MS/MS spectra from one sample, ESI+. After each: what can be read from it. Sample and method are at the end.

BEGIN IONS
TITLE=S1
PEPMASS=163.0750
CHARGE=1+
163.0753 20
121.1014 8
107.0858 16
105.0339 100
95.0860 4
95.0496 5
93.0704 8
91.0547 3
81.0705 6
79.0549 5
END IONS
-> Composition C10H11O2+; not identified further. Estimated probability 1.00. Eluted at 11.1 min.

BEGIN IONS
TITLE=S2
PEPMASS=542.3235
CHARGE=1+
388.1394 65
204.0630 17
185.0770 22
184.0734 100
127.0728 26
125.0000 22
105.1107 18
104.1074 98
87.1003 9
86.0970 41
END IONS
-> Level 3: LPC 20:5 | C28H48NO7P | [M+H]+. Eluted at 11.5 min.

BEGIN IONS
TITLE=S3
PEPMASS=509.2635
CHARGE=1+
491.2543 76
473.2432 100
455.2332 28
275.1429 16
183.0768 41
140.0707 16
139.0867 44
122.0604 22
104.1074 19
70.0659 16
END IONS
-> Assigned ions: 491.2543 C29H35N2O5+, 473.2432 C29H33N2O4+, 183.0768 C8H11N2O3+, 139.0867 C7H11N2O+. Ion C29H37N2O6+, likely [M+H]+ of C29H36N2O6; structure open. Class: Prenol lipids. Estimated probability 0.98. Eluted at 11.3 min.

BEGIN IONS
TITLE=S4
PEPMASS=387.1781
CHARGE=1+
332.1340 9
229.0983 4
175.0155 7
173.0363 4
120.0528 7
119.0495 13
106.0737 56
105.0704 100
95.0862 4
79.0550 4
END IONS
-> Not annotated. Eluted at 11.3 min.

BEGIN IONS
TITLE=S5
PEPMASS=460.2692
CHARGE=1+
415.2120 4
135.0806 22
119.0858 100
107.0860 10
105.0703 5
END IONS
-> Precursor ion composition C26H38NO6+; no structure assigned. Eluted at 11.3 min.

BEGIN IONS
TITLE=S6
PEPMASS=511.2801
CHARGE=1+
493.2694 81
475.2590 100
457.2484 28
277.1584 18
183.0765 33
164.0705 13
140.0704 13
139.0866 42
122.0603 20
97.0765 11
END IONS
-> Composition C29H39N2O6+; not identified further. Estimated probability 1.00. Eluted at 11.6 min.

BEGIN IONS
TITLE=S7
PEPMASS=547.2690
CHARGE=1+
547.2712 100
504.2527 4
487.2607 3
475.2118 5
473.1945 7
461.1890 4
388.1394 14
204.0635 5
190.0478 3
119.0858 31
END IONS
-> No annotation. Eluted at 11.2 min.

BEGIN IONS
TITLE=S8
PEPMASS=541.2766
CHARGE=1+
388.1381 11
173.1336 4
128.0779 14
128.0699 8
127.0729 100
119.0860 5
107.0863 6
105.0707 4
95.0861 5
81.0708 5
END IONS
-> No annotation. Eluted at 11.3 min.

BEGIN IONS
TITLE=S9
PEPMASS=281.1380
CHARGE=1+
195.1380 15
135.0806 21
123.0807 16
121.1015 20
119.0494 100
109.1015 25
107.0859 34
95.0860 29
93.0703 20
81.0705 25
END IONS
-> Composition C15H21O5+; not identified further. Estimated probability 0.99. Eluted at 11.2 min.

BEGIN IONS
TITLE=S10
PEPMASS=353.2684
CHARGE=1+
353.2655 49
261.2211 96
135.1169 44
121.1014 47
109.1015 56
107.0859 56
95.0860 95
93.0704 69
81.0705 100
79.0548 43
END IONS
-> Lipid MG 18:3 (C21H36O4, [M+H]+); chains and positions are not fixed. Estimated probability 0.91. Eluted at 11.6 min.

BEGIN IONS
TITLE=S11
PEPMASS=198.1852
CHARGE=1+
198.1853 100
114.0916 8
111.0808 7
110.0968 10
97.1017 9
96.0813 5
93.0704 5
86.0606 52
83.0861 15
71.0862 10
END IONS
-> Fragments: 110.0968 C7H12N+, 86.0606 C4H8NO+, 83.0861 C6H11+, 71.0862 C5H11+. Ion C12H24NO+, likely [M+H]+ of C12H23NO; structure open. Estimated probability 0.99. Eluted at 11.7 min.

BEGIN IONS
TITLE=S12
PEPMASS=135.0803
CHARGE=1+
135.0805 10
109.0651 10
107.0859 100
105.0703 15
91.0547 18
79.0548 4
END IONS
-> Composition C9H11O+; not identified further. Estimated probability 1.00. Possibly an in-source product of S9. Eluted at 11.2 min.

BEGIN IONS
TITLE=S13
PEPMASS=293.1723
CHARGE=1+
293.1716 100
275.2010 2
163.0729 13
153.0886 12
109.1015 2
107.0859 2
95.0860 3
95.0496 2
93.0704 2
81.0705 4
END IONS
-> Ion C15H26NaO4+, likely [M+Na]+ of C15H26O4; structure open. Estimated probability 0.95. Eluted at 11.7 min.

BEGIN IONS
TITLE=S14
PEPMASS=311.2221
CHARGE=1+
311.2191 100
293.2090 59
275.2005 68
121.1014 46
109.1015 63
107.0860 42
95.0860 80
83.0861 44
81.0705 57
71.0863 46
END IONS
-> Fragments: 275.2005 C18H27O2+, 95.0860 C7H11+. Composition C18H31O4+; not identified further. Class: Fatty Acyls. Estimated probability 1.00. Eluted at 11.3 min.

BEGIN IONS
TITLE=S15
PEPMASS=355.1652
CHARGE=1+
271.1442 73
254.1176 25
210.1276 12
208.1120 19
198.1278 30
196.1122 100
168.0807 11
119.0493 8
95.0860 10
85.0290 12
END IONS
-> Ion C20H23N2O4+, likely [M+H]+ of C20H22N2O4; structure open. Estimated probability 0.94. Eluted at 11.5 min.

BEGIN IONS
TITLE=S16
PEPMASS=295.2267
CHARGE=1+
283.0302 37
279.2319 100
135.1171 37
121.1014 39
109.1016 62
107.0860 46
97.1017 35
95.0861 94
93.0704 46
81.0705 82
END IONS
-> Main product ions: 95.0861 C7H11+, 81.0705 C6H9+. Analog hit: FA 18:2;O | [M+H]+ | delta -2.0157 | -H2. That gives C18H30O3 ([M+H]+). The scaffold is a hypothesis. Eluted at 11.5 min.

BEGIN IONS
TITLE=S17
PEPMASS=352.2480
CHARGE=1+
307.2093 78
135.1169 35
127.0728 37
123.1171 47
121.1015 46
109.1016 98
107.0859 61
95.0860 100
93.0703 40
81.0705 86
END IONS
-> Fragments: 109.1016 C8H13+, 107.0859 C8H11+, 95.0860 C7H11+, 81.0705 C6H9+. Composition C20H34NO4+; not identified further. Estimated probability 1.00. Eluted at 11.1 min.

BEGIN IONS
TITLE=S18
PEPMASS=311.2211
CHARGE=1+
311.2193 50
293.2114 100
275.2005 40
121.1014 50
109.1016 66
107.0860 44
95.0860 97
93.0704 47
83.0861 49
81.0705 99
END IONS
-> Not annotated. Eluted at 11.7 min.

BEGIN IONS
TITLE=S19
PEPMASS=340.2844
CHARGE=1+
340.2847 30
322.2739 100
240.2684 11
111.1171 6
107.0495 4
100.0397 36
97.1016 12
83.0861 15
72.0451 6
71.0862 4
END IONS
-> Peaks explained: 322.2739 C20H36NO2+, 100.0397 C4H6NO2+, 83.0861 C6H11+. Ion C20H38NO3+, likely [M+H]+ of C20H37NO3; structure open. Estimated probability 0.89. Eluted at 11.7 min.
Structure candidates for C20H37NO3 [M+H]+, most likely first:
CCCCCCC=CCCCCCCCCNC(=O)CCC(=O)O (in silico) 20%
something else 80%

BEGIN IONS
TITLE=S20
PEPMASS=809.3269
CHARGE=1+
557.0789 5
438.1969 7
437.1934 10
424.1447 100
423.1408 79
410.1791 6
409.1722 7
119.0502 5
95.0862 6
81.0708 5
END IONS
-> Not annotated. Eluted at 11.1 min.

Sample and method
The study covers: Fungi, Bacteria, Eukaryota
Preparation in this study: Sediment extracts analysed by UHPLC coupled to Q Exactive Orbitrap mass spectrometer.
Sample metadata: material: ocean sediment; method: UHPLC Q Exactive Orbitrap
Dataset: Ocean Sediments
